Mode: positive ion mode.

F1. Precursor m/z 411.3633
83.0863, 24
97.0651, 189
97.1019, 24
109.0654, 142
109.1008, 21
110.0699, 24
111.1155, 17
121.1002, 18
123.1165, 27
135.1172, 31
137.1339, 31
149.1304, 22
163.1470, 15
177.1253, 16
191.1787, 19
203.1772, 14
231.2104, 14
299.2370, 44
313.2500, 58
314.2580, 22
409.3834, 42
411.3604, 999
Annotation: Ion C29H47O+, likely [M+H]+ of C29H46O; structure open. Estimated probability 0.97. It comes off at 16.3 min.
Fragment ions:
- 411.3604: C29H47O+ (precursor)
- 314.2580: C22H34O+•
- 299.2370: C21H31O+
- 231.2104: C17H27+
- 191.1787: C14H23+
- 109.1008: C8H13+
- 109.0654: C7H9O+
- 97.1019: C7H13+
- 97.0651: C6H9O+
- 83.0863: C6H11+

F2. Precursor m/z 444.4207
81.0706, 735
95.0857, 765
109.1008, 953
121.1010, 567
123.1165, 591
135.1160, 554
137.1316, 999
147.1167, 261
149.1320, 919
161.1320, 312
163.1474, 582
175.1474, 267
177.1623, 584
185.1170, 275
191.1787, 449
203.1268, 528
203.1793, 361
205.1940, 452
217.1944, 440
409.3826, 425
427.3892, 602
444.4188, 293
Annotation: The ion is C30H54NO+. Class: Prenol lipids. Estimated probability 1.00. It comes off at 16.2 min.
Structure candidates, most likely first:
- 2,3-Oxidosqualene, CC(C)=CCCC(C)=CCCC(C)=CCCC=C(C)CCC=C(C)CCC1OC1(C)C as [M+NH4]+ 0.26
- CC(C)=CCCC(C)(O)C1CCC2(C)C1CCC1C3(C)CCC(N)C(C)(C)C3CCC12C as [M+H]+ 0.04
- something else 0.70
Fragment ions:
- 444.4188: C30H54NO+ (precursor)
- 409.3826: C30H49+
- 217.1944: C16H25+
- 205.1940: C15H25+
- 203.1793: C15H23+
- 191.1787: C14H23+
- 175.1474: C13H19+
- 161.1320: C12H17+
- 147.1167: C11H15+
- 137.1316: C10H17+
- 109.1008: C8H13+
- 95.0857: C7H11+
- 81.0706: C6H9+

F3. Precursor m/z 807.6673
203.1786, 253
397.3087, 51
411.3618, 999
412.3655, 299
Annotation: Unassigned. It comes off at 16.4 min.

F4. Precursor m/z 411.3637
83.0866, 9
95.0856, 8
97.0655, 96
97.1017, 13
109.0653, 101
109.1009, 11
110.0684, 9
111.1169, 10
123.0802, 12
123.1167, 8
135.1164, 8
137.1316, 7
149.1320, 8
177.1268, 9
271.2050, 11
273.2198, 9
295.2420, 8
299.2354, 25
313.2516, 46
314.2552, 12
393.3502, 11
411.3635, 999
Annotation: The ion is C29H47O+. Class: Steroids and steroid derivatives. Estimated probability 1.00. It comes off at 16.3 min.
Fragment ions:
- 411.3635: C29H47O+ (precursor)
- 393.3502: C29H45+
- 313.2516: C22H33O+
- 299.2354: C21H31O+
- 295.2420: C22H31+
- 273.2198: C19H29O+
- 271.2050: C19H27O+
- 177.1268: C12H17O+
- 137.1316: C10H17+
- 123.0802: C8H11O+
- 111.1169: C8H15+
- 109.1009: C8H13+
- 109.0653: C7H9O+
- 97.1017: C7H13+
- 97.0655: C6H9O+
- 95.0856: C7H11+
- 83.0866: C6H11+

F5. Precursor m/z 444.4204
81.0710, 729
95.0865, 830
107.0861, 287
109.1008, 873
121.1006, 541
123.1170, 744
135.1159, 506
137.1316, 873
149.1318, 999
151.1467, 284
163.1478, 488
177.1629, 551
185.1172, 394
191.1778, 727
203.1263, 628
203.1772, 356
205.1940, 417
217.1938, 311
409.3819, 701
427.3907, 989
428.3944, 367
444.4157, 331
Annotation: The ion is C30H54NO+. Estimated probability 1.00. It comes off at 16.2 min.
Structure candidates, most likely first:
- 2,3-Oxidosqualene, CC(C)=CCCC(C)=CCCC(C)=CCCC=C(C)CCC=C(C)CCC1OC1(C)C as [M+NH4]+ 0.26
- CC(C)=CCCC(C)(O)C1CCC2(C)C1CCC1C3(C)CCC(N)C(C)(C)C3CCC12C as [M+H]+ 0.04
- something else 0.70
Fragment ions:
- 444.4157: C30H54NO+ (precursor)
- 427.3907: C30H51O+
- 409.3819: C30H49+
- 217.1938: C16H25+
- 205.1940: C15H25+
- 177.1629: C13H21+
- 137.1316: C10H17+
- 109.1008: C8H13+
- 107.0861: C8H11+
- 95.0865: C7H11+

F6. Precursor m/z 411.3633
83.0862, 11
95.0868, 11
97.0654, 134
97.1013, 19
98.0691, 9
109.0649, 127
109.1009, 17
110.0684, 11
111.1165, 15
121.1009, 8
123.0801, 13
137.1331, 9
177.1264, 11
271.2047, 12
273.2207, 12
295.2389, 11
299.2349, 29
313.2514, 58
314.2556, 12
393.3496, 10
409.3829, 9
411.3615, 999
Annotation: The ion is C29H47O+. Class: Steroids and steroid derivatives. Estimated probability 1.00. It comes off at 16.3 min.
Fragment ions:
- 411.3615: C29H47O+ (precursor)
- 393.3496: C29H45+
- 313.2514: C22H33O+
- 299.2349: C21H31O+
- 273.2207: C19H29O+
- 271.2047: C19H27O+
- 177.1264: C12H17O+
- 137.1331: C10H17+
- 123.0801: C8H11O+
- 111.1165: C8H15+
- 109.1009: C8H13+
- 109.0649: C7H9O+
- 97.1013: C7H13+
- 97.0654: C6H9O+
- 83.0862: C6H11+

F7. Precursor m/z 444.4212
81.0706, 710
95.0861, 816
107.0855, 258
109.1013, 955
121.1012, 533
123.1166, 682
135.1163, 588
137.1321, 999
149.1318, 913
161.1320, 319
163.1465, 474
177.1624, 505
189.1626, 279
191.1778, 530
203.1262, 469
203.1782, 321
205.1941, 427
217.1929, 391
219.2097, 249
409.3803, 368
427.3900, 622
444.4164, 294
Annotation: The ion is C30H54NO+. Class: Prenol lipids. Estimated probability 1.00. It comes off at 16.1 min.
Structure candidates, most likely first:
- 2,3-Oxidosqualene, CC(C)=CCCC(C)=CCCC(C)=CCCC=C(C)CCC=C(C)CCC1OC1(C)C as [M+NH4]+ 0.26
- CC(C)=CCCC(C)(O)C1CCC2(C)C1CCC1C3(C)CCC(N)C(C)(C)C3CCC12C as [M+H]+ 0.04
- something else 0.70
Fragment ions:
- 444.4164: C30H54NO+ (precursor)
- 427.3900: C30H51O+
- 409.3803: C30H49+
- 219.2097: C16H27+
- 205.1941: C15H25+
- 203.1782: C15H23+
- 189.1626: C14H21+
- 177.1624: C13H21+
- 161.1320: C12H17+
- 137.1321: C10H17+
- 109.1013: C8H13+
- 107.0855: C8H11+
- 95.0861: C7H11+
- 81.0706: C6H9+

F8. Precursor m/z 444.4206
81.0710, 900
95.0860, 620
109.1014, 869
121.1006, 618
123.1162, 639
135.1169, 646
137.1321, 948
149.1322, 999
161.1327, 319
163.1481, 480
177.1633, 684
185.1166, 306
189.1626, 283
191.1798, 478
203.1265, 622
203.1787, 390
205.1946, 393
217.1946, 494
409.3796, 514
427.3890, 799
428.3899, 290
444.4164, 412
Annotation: The ion is C30H54NO+. Class: Prenol lipids. Estimated probability 1.00. It comes off at 16.2 min.
Structure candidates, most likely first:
- 2,3-Oxidosqualene, CC(C)=CCCC(C)=CCCC(C)=CCCC=C(C)CCC=C(C)CCC1OC1(C)C as [M+NH4]+ 0.26
- CC(C)=CCCC(C)(O)C1CCC2(C)C1CCC1C3(C)CCC(N)C(C)(C)C3CCC12C as [M+H]+ 0.04
- something else 0.70
Fragment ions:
- 444.4164: C30H54NO+ (precursor)
- 409.3796: C30H49+
- 217.1946: C16H25+
- 205.1946: C15H25+
- 203.1787: C15H23+
- 191.1798: C14H23+
- 189.1626: C14H21+
- 177.1633: C13H21+
- 161.1327: C12H17+
- 137.1321: C10H17+
- 109.1014: C8H13+
- 95.0860: C7H11+

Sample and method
Source given for the study: eudicotyledons
Mass spectrometer: Maxis II q-TOF
Preparation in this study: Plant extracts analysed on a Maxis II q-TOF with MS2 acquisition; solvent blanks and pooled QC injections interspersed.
Material: stem
Study: Various plant parts
